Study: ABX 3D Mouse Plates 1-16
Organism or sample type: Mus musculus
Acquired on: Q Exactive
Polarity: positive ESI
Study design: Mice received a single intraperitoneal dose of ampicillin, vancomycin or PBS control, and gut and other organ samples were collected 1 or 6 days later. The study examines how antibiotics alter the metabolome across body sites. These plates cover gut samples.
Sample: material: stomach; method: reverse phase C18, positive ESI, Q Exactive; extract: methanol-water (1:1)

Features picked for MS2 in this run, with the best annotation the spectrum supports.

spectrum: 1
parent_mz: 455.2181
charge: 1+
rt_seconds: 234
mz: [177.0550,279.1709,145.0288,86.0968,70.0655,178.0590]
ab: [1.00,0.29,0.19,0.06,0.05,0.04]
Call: Likely formula C25H30N2O6 ([M+H]+, ion C25H31N2O6+). Likely class: Cinnamic acids and derivatives.
Structure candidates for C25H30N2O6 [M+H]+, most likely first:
- COc1cc(C=CC(=O)NCCCCCNC(=O)C=Cc2ccc(O)c(OC)c2)ccc1O (in silico) (0.21)
- not listed (0.79)
Fragment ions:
- 70.0655 = C4H8N+
- 86.0968 = C5H12N+
- 145.0288 = C9H5O2+
- 177.0550 = C10H9O3+
- 279.1709 = C15H23N2O3+ (loss of C10H8O3)

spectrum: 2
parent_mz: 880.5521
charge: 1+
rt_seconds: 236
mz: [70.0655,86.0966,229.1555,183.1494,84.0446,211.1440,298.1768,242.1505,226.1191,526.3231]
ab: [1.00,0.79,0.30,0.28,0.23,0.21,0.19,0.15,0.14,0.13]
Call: Likely formula C42H73N9O11 ([M+H]+, ion C42H74N9O11+). Likely class: Polypeptides.
Fragment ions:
- 70.0655 = C4H8N+
- 84.0446 = C4H6NO+
- 86.0966 = C5H12N+
- 183.1494 = C10H19N2O+
- 211.1440 = C11H19N2O2+
- 226.1191 = C10H16N3O3+
- 229.1555 = C11H21N2O3+
- 242.1505 = C11H20N3O3+

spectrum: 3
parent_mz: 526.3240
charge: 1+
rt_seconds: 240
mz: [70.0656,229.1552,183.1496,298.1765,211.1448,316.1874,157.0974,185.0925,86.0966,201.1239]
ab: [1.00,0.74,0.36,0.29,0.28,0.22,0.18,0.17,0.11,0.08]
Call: Likely formula C25H43N5O7 ([M+H]+, ion C25H44N5O7+). Likely class: Polypeptides.
Fragment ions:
- 70.0656 = C4H8N+
- 86.0966 = C5H12N+
- 157.0974 = C7H13N2O2+
- 183.1496 = C10H19N2O+
- 185.0925 = C8H13N2O3+
- 201.1239 = C9H17N2O3+
- 211.1448 = C11H19N2O2+
- 229.1552 = C11H21N2O3+
- 298.1765 = C14H24N3O4+
- 316.1874 = C14H26N3O5+

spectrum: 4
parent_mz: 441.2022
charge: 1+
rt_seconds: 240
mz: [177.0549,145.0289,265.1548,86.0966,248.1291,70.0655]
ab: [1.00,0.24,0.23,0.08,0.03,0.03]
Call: Best structure, with high confidence: Diferuloyl putrescine, COc1cc(C=CC(=O)NCCCCNC(=O)C=Cc2ccc(O)c(OC)c2)ccc1O (C24H28N2O6, [M+H]+). Likely class: Cinnamic acids and derivatives.
Structure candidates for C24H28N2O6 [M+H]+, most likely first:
- Diferuloyl putrescine, COc1cc(C=CC(=O)NCCCCNC(=O)C=Cc2ccc(O)c(OC)c2)ccc1O (0.95)
- not listed (0.05)
Fragment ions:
- 86.0966 = C5H12N+
- 145.0289 = C9H5O2+
- 177.0549 = C10H9O3+ feruloyl acylium
- 265.1548 = C14H21N2O3+ (loss of C10H8O3)

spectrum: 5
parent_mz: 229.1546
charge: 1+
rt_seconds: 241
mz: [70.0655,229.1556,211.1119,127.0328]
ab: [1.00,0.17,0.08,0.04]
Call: Composition C11H21N2O3+; not identified further. Possibly formed in the source.
Fragment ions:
- 70.0655 = C4H8N+ (loss of C7H13NO3)
- 229.1556 = C11H21N2O3+ (precursor)

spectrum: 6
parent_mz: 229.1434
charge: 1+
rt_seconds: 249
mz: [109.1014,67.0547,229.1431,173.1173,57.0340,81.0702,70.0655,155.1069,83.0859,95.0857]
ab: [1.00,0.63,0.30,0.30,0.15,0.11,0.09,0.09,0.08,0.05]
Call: Likely formula C12H20O4 ([M+H]+, ion C12H21O4+).
Fragment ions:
- 57.0340 = C3H5O+ (loss of C9H16O3)
- 67.0547 = C5H7+ (loss of C7H14O4)
- 81.0702 = C6H9+ (loss of C6H12O4)
- 83.0859 = C6H11+ (loss of C6H10O4)
- 95.0857 = C7H11+ (loss of C5H10O4)
- 109.1014 = C8H13+ (loss of C4H8O4)
- 155.1069 = C9H15O2+ (loss of C3H6O2)
- 173.1173 = C9H17O3+ (loss of C3H4O)
- 229.1431 = C12H21O4+ (precursor)

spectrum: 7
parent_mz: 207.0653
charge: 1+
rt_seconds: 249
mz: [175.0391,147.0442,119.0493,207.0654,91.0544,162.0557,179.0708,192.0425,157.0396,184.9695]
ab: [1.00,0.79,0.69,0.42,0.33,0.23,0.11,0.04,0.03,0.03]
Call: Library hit: Sinapic acid; C11H12O5; [M+H-H2O]+; c1c(C=CC(=O)O)cc(OC)c(O)c1OC.
Fragment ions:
- 91.0544 = C7H7+ benzyl/tropylium
- 119.0493 = C8H7O+ (loss of C3H4O3)
- 147.0442 = C9H7O2+ coumaroyl acylium
- 175.0391 = C10H7O3+ (loss of CH4O)
- 179.0708 = C10H11O3+ (loss of CO)
- 207.0654 = C11H11O4+ (precursor)

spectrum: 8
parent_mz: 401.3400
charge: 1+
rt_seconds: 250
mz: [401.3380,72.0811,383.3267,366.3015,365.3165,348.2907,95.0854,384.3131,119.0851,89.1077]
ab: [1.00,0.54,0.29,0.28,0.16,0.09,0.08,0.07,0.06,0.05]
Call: Likely formula C22H44N2O4 ([M+H]+, ion C22H45N2O4+).
Fragment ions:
- 72.0811 = C4H10N+
- 89.1077 = C4H13N2+
- 95.0854 = C7H11+
- 119.0851 = C9H11+
- 348.2907 = C22H38NO2+ (loss of 2 H2O + NH3)
- 365.3165 = C22H41N2O2+ (loss of 2 H2O)
- 366.3015 = C22H40NO3+ (loss of H2O + NH3)
- 383.3267 = C22H43N2O3+ (loss of H2O)
- 384.3131 = C22H42NO4+ (loss of NH3)
- 401.3380 = C22H45N2O4+ (precursor)

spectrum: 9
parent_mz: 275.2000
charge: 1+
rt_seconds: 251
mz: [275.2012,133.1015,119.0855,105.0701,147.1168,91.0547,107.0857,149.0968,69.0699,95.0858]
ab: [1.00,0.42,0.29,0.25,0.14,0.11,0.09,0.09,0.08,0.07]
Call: Composition C18H27O2+; not identified further.
Fragment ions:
- 69.0699 = C5H9+
- 91.0547 = C7H7+ (loss of C11H20O2)
- 95.0858 = C7H11+ (loss of C11H16O2)
- 105.0701 = C8H9+ (loss of C10H18O2)
- 107.0857 = C8H11+ (loss of C10H16O2)
- 119.0855 = C9H11+ (loss of C9H16O2)
- 133.1015 = C10H13+ (loss of C8H14O2)
- 147.1168 = C11H15+ (loss of C7H12O2)
- 149.0968 = C10H13O+ (loss of C8H14O)
- 275.2012 = C18H27O2+ (precursor)

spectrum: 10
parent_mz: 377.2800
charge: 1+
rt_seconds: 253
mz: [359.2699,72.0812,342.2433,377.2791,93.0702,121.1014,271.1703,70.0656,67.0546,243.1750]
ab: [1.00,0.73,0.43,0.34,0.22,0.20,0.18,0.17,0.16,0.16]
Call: Likely formula C22H36N2O3 ([M+H]+, ion C22H37N2O3+).
Fragment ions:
- 67.0546 = C5H7+
- 70.0656 = C4H8N+
- 72.0812 = C4H10N+
- 93.0702 = C7H9+
- 121.1014 = C9H13+
- 243.1750 = C17H23O+ (loss of C5H14N2O2)
- 342.2433 = C22H32NO2+ (loss of H2O + NH3)
- 359.2699 = C22H35N2O2+ (loss of H2O)
- 377.2791 = C22H37N2O3+ (precursor)

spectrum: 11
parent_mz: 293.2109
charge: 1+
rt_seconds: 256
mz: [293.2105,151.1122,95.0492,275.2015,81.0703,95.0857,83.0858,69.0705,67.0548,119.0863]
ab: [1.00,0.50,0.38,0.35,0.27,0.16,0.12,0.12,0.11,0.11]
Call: Composition C18H29O3+; not identified further.
Fragment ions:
- 67.0548 = C5H7+
- 69.0705 = C5H9+
- 81.0703 = C6H9+
- 83.0858 = C6H11+
- 95.0492 = C6H7O+ (loss of C12H22O2)
- 95.0857 = C7H11+ (loss of C11H18O3)
- 119.0863 = C9H11+ (loss of C9H18O3)
- 151.1122 = C10H15O+ (loss of C8H14O2)
- 275.2015 = C18H27O2+ (loss of H2O)
- 293.2105 = C18H29O3+ (precursor)

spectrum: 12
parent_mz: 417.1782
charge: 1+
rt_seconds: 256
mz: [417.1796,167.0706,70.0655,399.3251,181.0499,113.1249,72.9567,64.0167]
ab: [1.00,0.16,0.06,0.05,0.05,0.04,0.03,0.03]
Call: No annotation.
